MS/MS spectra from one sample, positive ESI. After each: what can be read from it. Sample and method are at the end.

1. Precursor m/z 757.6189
146.981=21
184.074=999 [C5H15NO4P+]
185.077=190
552.506=41
574.488=50
616.531=42
698.478=96
735.573=445
757.616=306 [precursor]
ID: [M+H]+ of SM 38:2;O2, C43H85N2O6P. Retention 6.6 min.

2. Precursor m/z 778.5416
184.073=20
292.299=63 [C20H38N+]
293.302=47
354.280=17
385.274=584 [C25H37O3+]
386.278=713
387.281=63
388.282=47
389.289=18
390.275=301 [C20H41NO4P+]
391.280=226
392.284=34
393.290=23
609.525=17
633.527=14
634.526=163
637.520=604 [C42H69O4+ (C2H8NO4P lost)]
757.536=39
775.542=532
778.544=999 [precursor]
ID: phosphatidylethanolamine; PE 39:6; C44H76NO8P; [M+H]+. Retention 6.6 min.

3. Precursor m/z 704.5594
184.073=380 [C5H15NO4P+]
266.286=33
279.267=88
285.244=19
311.259=591 [C19H35O3+]
364.262=293 [C18H39NO4P+]
390.278=33
434.269=52 [C21H41NO6P+]
508.284=110
533.489=135
563.482=34
563.505=189 [C36H67O4+ (C3H12NO3P lost)]
589.496=31
605.597=27
607.508=942 [C34H72O6P+ (C5H7NO lost)]
616.164=39
656.509=28
674.509=896 [C37H73NO7P+ (C2H6 lost)]
704.562=999 [precursor]
ID: [M+H]+ of PE O-34:1, C39H78NO7P. Retention 6.6 min.

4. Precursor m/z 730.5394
184.073=30
589.519=999 [C38H69O4+ (C2H8NO4P lost)]
633.525=153 [C36H74O6P+ (C4H3NO2 lost)]
730.540=677 [precursor]
ID: Composition C40H77NO8P+; not identified further. Likely class: Glycerophospholipids. Retention 6.7 min.

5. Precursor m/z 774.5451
184.074=82 [C5H15NO4P+]
185.077=21
292.301=53 [C20H38N+]
305.285=31
385.274=999
390.277=716 [C20H41NO4P+]
464.315=34
508.283=119 [C27H43NO6P+]
633.524=437 [C43H69O3+ (C2H8NO4P lost)]
756.534=84 [C45H75NO6P+ (H2O lost)]
757.563=65
772.093=42
774.546=891 [precursor]
ID: Composition C45H77NO7P+; not identified further. Likely class: Glycerophospholipids. Retention 6.6 min.

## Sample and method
Species: Rattus norvegicus
Study design: Rats received bilateral rotator cuff tears of the supraspinatus muscle. Muscle lipidomes were profiled at 0, 10, 30 and 60 days after surgery to follow changes over time.
Preparation in this study: Lipid extraction from supraspinatus muscle.
Time: 30 days after surgery
Health: rotator cuff tear
Setting: right shoulder
Material: supraspinatus muscle
Study: Metabolomics Workbench ST000666 - GNPS - Rat Rotator Cuff Lipidomics
MassIVE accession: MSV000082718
